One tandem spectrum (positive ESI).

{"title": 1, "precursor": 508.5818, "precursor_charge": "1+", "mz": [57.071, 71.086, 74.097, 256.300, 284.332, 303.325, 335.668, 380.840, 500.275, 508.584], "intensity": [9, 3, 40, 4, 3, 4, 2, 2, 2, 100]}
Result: Composition C35H74N+; not identified further. Likely class: Organonitrogen compounds. It comes off at 707 s.
Peak assignments: m/z 57.071 C4H9+ | m/z 71.086 C5H11+ | m/z 74.097 C4H12N+ | m/z 256.300 C17H38N+ | m/z 284.332 C19H42N+ | m/z 508.584 C35H74N+ (precursor)
Ranked candidates: CCCCCCCCCCCCCCCCCCCCCCCCCCCCCCC[N+](C)(C)CC as [M]+ (in silico) 0.09 | N,N-diethylhentriacontan-1-amine, CCCCCCCCCCCCCCCCCCCCCCCCCCCCCCCN(CC)CC as [M+H]+ 0.04 | none of these 0.87

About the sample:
MS platform: Q Exactive HF
Study design: Exo-metabolomics of culture supernatant from iron oxidizing bacteria, compared with medium blanks. Supernatants were solid phase extracted and analysed by untargeted LC-MS/MS.
This injection: run type: blank
Title: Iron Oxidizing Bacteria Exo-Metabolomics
